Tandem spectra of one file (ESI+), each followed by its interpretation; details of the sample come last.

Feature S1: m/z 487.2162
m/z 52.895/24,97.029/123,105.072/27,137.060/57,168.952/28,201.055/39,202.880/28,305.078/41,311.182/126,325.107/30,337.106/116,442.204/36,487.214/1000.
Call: Unknown. Eluted at 5.4 min.

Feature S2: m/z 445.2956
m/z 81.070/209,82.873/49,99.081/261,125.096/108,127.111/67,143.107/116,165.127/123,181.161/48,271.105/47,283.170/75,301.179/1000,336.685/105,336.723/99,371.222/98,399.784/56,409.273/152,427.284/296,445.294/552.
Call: Composition C27H41O5+; not identified further. Class: Steroids and steroid derivatives. Eluted at 5.5 min.
Fragment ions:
  81.070 = C6H9+
  99.081 = C6H11O+
  125.096 = C8H13O+
  127.111 = C8H15O+
  143.107 = C8H15O2+
  165.127 = C11H17O+
  283.170 = C19H23O2+
  301.179 = C19H25O3+
  371.222 = C23H31O4+ (C4H10O lost)
  409.273 = C27H37O3+ (2 H2O lost)
  427.284 = C27H39O4+ (H2O lost)
  445.294 = precursor

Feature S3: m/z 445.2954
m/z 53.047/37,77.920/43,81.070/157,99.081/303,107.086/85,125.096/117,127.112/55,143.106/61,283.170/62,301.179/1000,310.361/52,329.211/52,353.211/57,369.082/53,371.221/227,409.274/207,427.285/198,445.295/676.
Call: Composition C27H41O5+; not identified further. Eluted at 5.5 min.
Fragment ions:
  81.070 = C6H9+
  99.081 = C6H11O+
  107.086 = C8H11+
  125.096 = C8H13O+
  127.112 = C8H15O+
  143.106 = C8H15O2+
  283.170 = C19H23O2+
  301.179 = C19H25O3+
  329.211 = C21H29O3+
  371.221 = C23H31O4+ (C4H10O lost)
  409.274 = C27H37O3+ (2 H2O lost)
  427.285 = C27H39O4+ (H2O lost)
  445.295 = precursor

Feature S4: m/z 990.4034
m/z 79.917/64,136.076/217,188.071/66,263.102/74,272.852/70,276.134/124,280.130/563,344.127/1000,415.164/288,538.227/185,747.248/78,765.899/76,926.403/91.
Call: Unknown. Eluted at 5.5 min.

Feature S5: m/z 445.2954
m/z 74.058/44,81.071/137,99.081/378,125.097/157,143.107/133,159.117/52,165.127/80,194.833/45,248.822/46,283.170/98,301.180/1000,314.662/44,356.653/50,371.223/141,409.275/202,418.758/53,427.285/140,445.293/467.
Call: Composition C27H41O5+; not identified further. Eluted at 5.5 min.
Fragment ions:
  81.071 = C6H9+
  99.081 = C6H11O+
  125.097 = C8H13O+
  143.107 = C8H15O2+
  159.117 = C12H15+
  165.127 = C11H17O+
  283.170 = C19H23O2+
  301.180 = C19H25O3+
  371.223 = C23H31O4+ (C4H10O lost)
  409.275 = C27H37O3+ (2 H2O lost)
  427.285 = C27H39O4+ (H2O lost)
  445.293 = precursor

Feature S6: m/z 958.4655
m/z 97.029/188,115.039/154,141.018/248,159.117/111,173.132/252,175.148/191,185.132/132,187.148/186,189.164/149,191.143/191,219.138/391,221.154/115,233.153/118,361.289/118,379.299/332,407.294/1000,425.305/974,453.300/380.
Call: C46H72NO20+; most likely C46H68O20 as [M+NH4]+. No structure assigned. Class: Steroids and steroid derivatives. Eluted at 5.5 min.
Fragment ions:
  97.029 = C5H5O2+
  115.039 = C5H7O3+
  141.018 = C6H5O4+
  159.117 = C12H15+
  173.132 = C13H17+
  175.148 = C13H19+
  185.132 = C14H17+
  187.148 = C14H19+
  189.164 = C14H21+
  191.143 = C13H19O+
  219.138 = C14H19O2+
  221.154 = C14H21O2+
  233.153 = C15H21O2+
  361.289 = C27H37+
  379.299 = C27H39O+
  407.294 = C28H39O2+
  425.305 = C28H41O3+
  453.300 = C29H41O4+

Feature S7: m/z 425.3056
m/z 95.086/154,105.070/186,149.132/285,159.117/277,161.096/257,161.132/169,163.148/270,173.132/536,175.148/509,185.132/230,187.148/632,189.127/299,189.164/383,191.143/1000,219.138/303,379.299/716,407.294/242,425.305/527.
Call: Composition C28H41O3+; not identified further. Eluted at 5.5 min.
Fragment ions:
  95.086 = C7H11+
  105.070 = C8H9+
  149.132 = C11H17+
  159.117 = C12H15+
  161.096 = C11H13O+
  161.132 = C12H17+
  163.148 = C12H19+
  173.132 = C13H17+
  175.148 = C13H19+
  185.132 = C14H17+
  187.148 = C14H19+
  189.127 = C13H17O+
  189.164 = C14H21+
  191.143 = C13H19O+
  219.138 = C14H19O2+
  379.299 = C27H39O+ (CH2O2 lost)
  407.294 = C28H39O2+ (H2O lost)
  425.305 = precursor

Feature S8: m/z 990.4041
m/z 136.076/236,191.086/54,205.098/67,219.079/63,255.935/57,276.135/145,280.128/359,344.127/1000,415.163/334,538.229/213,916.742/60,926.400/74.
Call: Not annotated. Eluted at 5.5 min.

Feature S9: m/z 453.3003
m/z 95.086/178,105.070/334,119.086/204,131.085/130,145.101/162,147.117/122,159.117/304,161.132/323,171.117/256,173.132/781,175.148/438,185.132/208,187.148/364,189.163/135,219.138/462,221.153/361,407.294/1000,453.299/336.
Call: Composition C29H41O4+; not identified further. Eluted at 5.5 min.
Fragment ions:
  95.086 = C7H11+
  105.070 = C8H9+
  119.086 = C9H11+
  131.085 = C10H11+
  145.101 = C11H13+
  147.117 = C11H15+
  159.117 = C12H15+
  161.132 = C12H17+
  171.117 = C13H15+
  173.132 = C13H17+
  175.148 = C13H19+
  185.132 = C14H17+
  187.148 = C14H19+
  189.163 = C14H21+
  219.138 = C14H19O2+
  221.153 = C14H21O2+
  407.294 = C28H39O2+ (CH2O2 lost)
  453.299 = precursor

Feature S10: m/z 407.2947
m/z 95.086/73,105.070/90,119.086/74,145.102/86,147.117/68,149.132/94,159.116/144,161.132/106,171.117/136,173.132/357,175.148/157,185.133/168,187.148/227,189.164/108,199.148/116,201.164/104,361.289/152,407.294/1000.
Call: Composition C28H39O2+; not identified further. Eluted at 5.5 min.
Fragment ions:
  95.086 = C7H11+
  105.070 = C8H9+
  119.086 = C9H11+
  145.102 = C11H13+
  147.117 = C11H15+
  149.132 = C11H17+
  159.116 = C12H15+
  161.132 = C12H17+
  171.117 = C13H15+
  173.132 = C13H17+
  175.148 = C13H19+
  185.133 = C14H17+
  187.148 = C14H19+
  189.164 = C14H21+
  199.148 = C15H19+
  201.164 = C15H21+
  361.289 = C27H37+ (CH2O2 lost)
  407.294 = precursor

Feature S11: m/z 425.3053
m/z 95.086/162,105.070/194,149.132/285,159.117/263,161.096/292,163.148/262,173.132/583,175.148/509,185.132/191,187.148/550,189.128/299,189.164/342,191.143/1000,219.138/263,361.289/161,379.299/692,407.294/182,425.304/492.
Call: Composition C28H41O3+; not identified further. Eluted at 5.5 min.
Fragment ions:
  95.086 = C7H11+
  105.070 = C8H9+
  149.132 = C11H17+
  159.117 = C12H15+
  161.096 = C11H13O+
  163.148 = C12H19+
  173.132 = C13H17+
  175.148 = C13H19+
  185.132 = C14H17+
  187.148 = C14H19+
  189.128 = C13H17O+
  189.164 = C14H21+
  191.143 = C13H19O+
  219.138 = C14H19O2+
  361.289 = C27H37+ (CH2O2 + H2O lost)
  379.299 = C27H39O+ (CH2O2 lost)
  407.294 = C28H39O2+ (H2O lost)
  425.304 = precursor

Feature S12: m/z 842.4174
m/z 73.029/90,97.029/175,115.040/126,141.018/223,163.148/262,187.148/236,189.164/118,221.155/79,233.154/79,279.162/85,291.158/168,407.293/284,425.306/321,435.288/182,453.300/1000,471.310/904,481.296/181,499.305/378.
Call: C41H64NO17+; most likely C41H60O17 as [M+NH4]+. No structure assigned. Eluted at 5.5 min.
Fragment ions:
  73.029 = C3H5O2+
  97.029 = C5H5O2+
  115.040 = C5H7O3+
  141.018 = C6H5O4+
  163.148 = C12H19+
  187.148 = C14H19+
  189.164 = C14H21+
  221.155 = C14H21O2+
  233.154 = C15H21O2+
  291.158 = C17H23O4+
  407.293 = C28H39O2+
  425.306 = C28H41O3+
  435.288 = C29H39O3+
  453.300 = C29H41O4+
  471.310 = C29H43O5+
  481.296 = C30H41O5+
  499.305 = C30H43O6+

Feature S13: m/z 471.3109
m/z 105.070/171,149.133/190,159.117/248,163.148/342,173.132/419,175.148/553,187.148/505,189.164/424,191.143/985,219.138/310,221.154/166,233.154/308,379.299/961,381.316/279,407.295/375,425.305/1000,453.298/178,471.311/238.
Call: Composition C29H43O5+; not identified further. Eluted at 5.5 min.
Fragment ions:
  105.070 = C8H9+
  149.133 = C11H17+
  159.117 = C12H15+
  163.148 = C12H19+
  173.132 = C13H17+
  175.148 = C13H19+
  187.148 = C14H19+
  189.164 = C14H21+
  191.143 = C13H19O+
  219.138 = C14H19O2+
  221.154 = C14H21O2+
  233.154 = C15H21O2+
  379.299 = C27H39O+ (C2H4O4 lost)
  381.316 = C27H41O+ (C2H2O4 lost)
  407.295 = C28H39O2+ (CH2O2 + H2O lost)
  425.305 = C28H41O3+ (CH2O2 lost)
  471.311 = precursor

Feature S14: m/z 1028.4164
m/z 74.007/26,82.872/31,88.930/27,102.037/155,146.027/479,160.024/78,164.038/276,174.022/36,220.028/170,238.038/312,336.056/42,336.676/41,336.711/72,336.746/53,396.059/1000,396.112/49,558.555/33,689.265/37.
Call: No annotation. Eluted at 5.5 min.

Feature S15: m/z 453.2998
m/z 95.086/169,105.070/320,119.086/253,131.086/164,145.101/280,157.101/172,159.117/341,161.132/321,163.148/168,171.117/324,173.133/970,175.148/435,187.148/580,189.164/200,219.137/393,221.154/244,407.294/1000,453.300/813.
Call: Composition C29H41O4+; not identified further. Eluted at 5.5 min.
Fragment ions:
  95.086 = C7H11+
  105.070 = C8H9+
  119.086 = C9H11+
  131.086 = C10H11+
  145.101 = C11H13+
  157.101 = C12H13+
  159.117 = C12H15+
  161.132 = C12H17+
  163.148 = C12H19+
  171.117 = C13H15+
  173.133 = C13H17+
  175.148 = C13H19+
  187.148 = C14H19+
  189.164 = C14H21+
  219.137 = C14H19O2+
  221.154 = C14H21O2+
  407.294 = C28H39O2+ (CH2O2 lost)
  453.300 = precursor

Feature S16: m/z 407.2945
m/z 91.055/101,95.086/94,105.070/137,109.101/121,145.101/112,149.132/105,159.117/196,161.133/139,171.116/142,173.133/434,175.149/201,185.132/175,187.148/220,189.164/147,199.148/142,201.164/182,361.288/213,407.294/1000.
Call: Composition C28H39O2+; not identified further. Eluted at 5.5 min.
Fragment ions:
  91.055 = C7H7+
  95.086 = C7H11+
  105.070 = C8H9+
  109.101 = C8H13+
  145.101 = C11H13+
  149.132 = C11H17+
  159.117 = C12H15+
  161.133 = C12H17+
  171.116 = C13H15+
  173.133 = C13H17+
  175.149 = C13H19+
  185.132 = C14H17+
  187.148 = C14H19+
  189.164 = C14H21+
  199.148 = C15H19+
  201.164 = C15H21+
  361.288 = C27H37+ (CH2O2 lost)
  407.294 = precursor

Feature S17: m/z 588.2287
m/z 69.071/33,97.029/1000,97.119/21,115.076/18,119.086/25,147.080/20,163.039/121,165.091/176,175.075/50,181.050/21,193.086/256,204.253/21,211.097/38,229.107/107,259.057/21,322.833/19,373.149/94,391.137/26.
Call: C26H38NO14+; most likely C26H34O14 as [M+NH4]+. No structure assigned. Eluted at 5.5 min.
Fragment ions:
  97.029 = C5H5O2+
  163.039 = C9H7O3+
  165.091 = C10H13O2+
  175.075 = C11H11O2+
  193.086 = C11H13O3+
  229.107 = C11H17O5+
  373.149 = C17H25O9+

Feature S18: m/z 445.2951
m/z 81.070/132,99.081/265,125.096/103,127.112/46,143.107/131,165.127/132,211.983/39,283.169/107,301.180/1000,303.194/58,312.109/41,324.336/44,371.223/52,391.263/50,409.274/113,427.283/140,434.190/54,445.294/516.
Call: Composition C27H41O5+; not identified further. Eluted at 5.6 min.
Fragment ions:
  81.070 = C6H9+
  99.081 = C6H11O+
  125.096 = C8H13O+
  127.112 = C8H15O+
  143.107 = C8H15O2+
  165.127 = C11H17O+
  283.169 = C19H23O2+
  301.180 = C19H25O3+
  371.223 = C23H31O4+ (C4H10O lost)
  391.263 = C27H35O2+ (3 H2O lost)
  409.274 = C27H37O3+ (2 H2O lost)
  427.283 = C27H39O4+ (H2O lost)
  445.294 = precursor

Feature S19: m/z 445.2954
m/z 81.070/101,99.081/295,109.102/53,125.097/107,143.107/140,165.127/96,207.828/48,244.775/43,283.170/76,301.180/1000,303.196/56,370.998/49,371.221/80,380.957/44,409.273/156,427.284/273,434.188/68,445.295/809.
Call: Composition C27H41O5+; not identified further. Eluted at 5.6 min.
Fragment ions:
  81.070 = C6H9+
  99.081 = C6H11O+
  109.102 = C8H13+
  125.097 = C8H13O+
  143.107 = C8H15O2+
  165.127 = C11H17O+
  283.170 = C19H23O2+
  301.180 = C19H25O3+
  303.196 = C19H27O3+
  371.221 = C23H31O4+ (C4H10O lost)
  409.273 = C27H37O3+ (2 H2O lost)
  427.284 = C27H39O4+ (H2O lost)
  445.295 = precursor

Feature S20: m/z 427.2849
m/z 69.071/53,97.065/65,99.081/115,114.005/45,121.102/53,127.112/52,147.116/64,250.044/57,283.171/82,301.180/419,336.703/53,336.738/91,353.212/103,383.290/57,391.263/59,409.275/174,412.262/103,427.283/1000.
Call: Composition C27H39O4+; not identified further. Eluted at 5.6 min.
Fragment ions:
  69.071 = C5H9+
  97.065 = C6H9O+
  99.081 = C6H11O+
  121.102 = C9H13+
  127.112 = C8H15O+
  283.171 = C19H23O2+
  301.180 = C19H25O3+
  353.212 = C23H29O3+ (C4H10O lost)
  391.263 = C27H35O2+ (2 H2O lost)
  409.275 = C27H37O3+ (H2O lost)
  412.262 = C26H36O4+•
  427.283 = precursor

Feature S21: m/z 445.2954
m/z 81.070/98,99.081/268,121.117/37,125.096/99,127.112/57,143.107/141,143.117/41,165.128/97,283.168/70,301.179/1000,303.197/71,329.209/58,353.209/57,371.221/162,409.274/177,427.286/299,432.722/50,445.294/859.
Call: Composition C27H41O5+; not identified further. Class: Steroids and steroid derivatives. Eluted at 5.6 min.
Fragment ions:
  81.070 = C6H9+
  99.081 = C6H11O+
  125.096 = C8H13O+
  127.112 = C8H15O+
  143.107 = C8H15O2+
  165.128 = C11H17O+
  283.168 = C19H23O2+
  301.179 = C19H25O3+
  303.197 = C19H27O3+
  371.221 = C23H31O4+ (C4H10O lost)
  409.274 = C27H37O3+ (2 H2O lost)
  427.286 = C27H39O4+ (H2O lost)
  445.294 = precursor

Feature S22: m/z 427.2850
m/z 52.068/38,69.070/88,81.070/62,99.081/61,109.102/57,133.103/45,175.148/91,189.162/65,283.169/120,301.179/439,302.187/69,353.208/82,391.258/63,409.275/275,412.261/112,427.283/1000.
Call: Composition C27H39O4+; not identified further. Eluted at 5.6 min.
Fragment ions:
  69.070 = C5H9+
  81.070 = C6H9+
  99.081 = C6H11O+
  109.102 = C8H13+
  175.148 = C13H19+
  283.169 = C19H23O2+
  301.179 = C19H25O3+
  302.187 = C19H26O3+•
  409.275 = C27H37O3+ (H2O lost)
  412.261 = C26H36O4+•
  427.283 = precursor

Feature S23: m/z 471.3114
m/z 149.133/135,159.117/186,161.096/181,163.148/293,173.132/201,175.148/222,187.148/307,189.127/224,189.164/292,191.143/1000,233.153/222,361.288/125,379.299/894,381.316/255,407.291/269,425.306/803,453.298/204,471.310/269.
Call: Composition C29H43O5+; not identified further. Eluted at 5.6 min.
Fragment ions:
  149.133 = C11H17+
  159.117 = C12H15+
  161.096 = C11H13O+
  163.148 = C12H19+
  173.132 = C13H17+
  175.148 = C13H19+
  187.148 = C14H19+
  189.127 = C13H17O+
  189.164 = C14H21+
  191.143 = C13H19O+
  233.153 = C15H21O2+
  361.288 = C27H37+
  379.299 = C27H39O+ (C2H4O4 lost)
  381.316 = C27H41O+ (C2H2O4 lost)
  425.306 = C28H41O3+ (CH2O2 lost)
  453.298 = C29H41O4+ (H2O lost)
  471.310 = precursor

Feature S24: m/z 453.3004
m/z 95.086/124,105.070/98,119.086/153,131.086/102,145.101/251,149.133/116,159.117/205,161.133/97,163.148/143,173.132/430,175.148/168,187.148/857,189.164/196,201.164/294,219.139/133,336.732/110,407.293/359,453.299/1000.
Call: Composition C29H41O4+; not identified further. Eluted at 5.6 min.
Fragment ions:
  95.086 = C7H11+
  105.070 = C8H9+
  119.086 = C9H11+
  131.086 = C10H11+
  145.101 = C11H13+
  149.133 = C11H17+
  159.117 = C12H15+
  161.133 = C12H17+
  163.148 = C12H19+
  173.132 = C13H17+
  175.148 = C13H19+
  187.148 = C14H19+
  189.164 = C14H21+
  201.164 = C15H21+
  219.139 = C14H19O2+
  407.293 = C28H39O2+ (CH2O2 lost)
  453.299 = precursor

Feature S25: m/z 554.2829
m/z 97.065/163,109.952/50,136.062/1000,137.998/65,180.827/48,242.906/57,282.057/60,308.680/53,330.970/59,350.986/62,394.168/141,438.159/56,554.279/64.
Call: Not annotated. Eluted at 5.6 min.

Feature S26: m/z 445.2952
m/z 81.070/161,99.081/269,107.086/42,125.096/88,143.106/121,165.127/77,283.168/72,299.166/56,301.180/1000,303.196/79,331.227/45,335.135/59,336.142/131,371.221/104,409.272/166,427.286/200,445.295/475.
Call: Composition C27H41O5+; not identified further. Eluted at 5.6 min.
Fragment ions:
  81.070 = C6H9+
  99.081 = C6H11O+
  107.086 = C8H11+
  125.096 = C8H13O+
  143.106 = C8H15O2+
  165.127 = C11H17O+
  283.168 = C19H23O2+
  299.166 = C19H23O3+
  301.180 = C19H25O3+
  303.196 = C19H27O3+
  331.227 = C21H31O3+
  371.221 = C23H31O4+ (C4H10O lost)
  409.272 = C27H37O3+ (2 H2O lost)
  427.286 = C27H39O4+ (H2O lost)
  445.295 = precursor

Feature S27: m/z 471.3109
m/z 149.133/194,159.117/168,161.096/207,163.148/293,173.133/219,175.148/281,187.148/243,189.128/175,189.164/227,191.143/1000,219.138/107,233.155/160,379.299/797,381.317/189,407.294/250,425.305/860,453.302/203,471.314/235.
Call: Composition C29H43O5+; not identified further. Eluted at 5.6 min.
Fragment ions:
  149.133 = C11H17+
  159.117 = C12H15+
  161.096 = C11H13O+
  163.148 = C12H19+
  173.133 = C13H17+
  175.148 = C13H19+
  187.148 = C14H19+
  189.128 = C13H17O+
  189.164 = C14H21+
  191.143 = C13H19O+
  219.138 = C14H19O2+
  233.155 = C15H21O2+
  379.299 = C27H39O+ (C2H4O4 lost)
  381.317 = C27H41O+ (C2H2O4 lost)
  407.294 = C28H39O2+ (CH2O2 + H2O lost)
  425.305 = C28H41O3+ (CH2O2 lost)
  453.302 = C29H41O4+ (H2O lost)
  471.314 = precursor

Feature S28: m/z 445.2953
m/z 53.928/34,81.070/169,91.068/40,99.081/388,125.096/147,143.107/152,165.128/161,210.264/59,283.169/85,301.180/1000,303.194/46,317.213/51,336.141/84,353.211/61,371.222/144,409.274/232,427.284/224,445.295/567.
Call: Composition C27H41O5+; not identified further. Eluted at 5.6 min.
Fragment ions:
  81.070 = C6H9+
  99.081 = C6H11O+
  125.096 = C8H13O+
  143.107 = C8H15O2+
  165.128 = C11H17O+
  283.169 = C19H23O2+
  301.180 = C19H25O3+
  303.194 = C19H27O3+
  317.213 = C20H29O3+
  371.222 = C23H31O4+ (C4H10O lost)
  409.274 = C27H37O3+ (2 H2O lost)
  427.284 = C27H39O4+ (H2O lost)
  445.295 = precursor

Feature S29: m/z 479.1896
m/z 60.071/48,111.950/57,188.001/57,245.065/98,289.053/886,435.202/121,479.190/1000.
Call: C22H32NaO10+; most likely C22H32O10 as [M+Na]+. No structure assigned. Eluted at 5.6 min.
Ranked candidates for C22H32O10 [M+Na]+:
  CC1=CC(=O)CC(C)(C)C1C=CC(C)OC1OC(COC(=O)CC(=O)O)C(O)C(O)C1O (in silico) 16%
  CC(=O)C=CC1C(C)=CC(OC2OC(COC(=O)CC(=O)O)C(O)C(O)C2O)CC1(C)C (in silico) 3%
  other 81%
Fragment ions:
  245.065 = C10H13O7+
  289.053 = C9H14NaO9+
  435.202 = C21H32NaO8+ (CO2 lost)
  479.190 = precursor

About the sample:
Organism or sample type: Atriplex canescens
Instrument: Orbitrap Fusion
This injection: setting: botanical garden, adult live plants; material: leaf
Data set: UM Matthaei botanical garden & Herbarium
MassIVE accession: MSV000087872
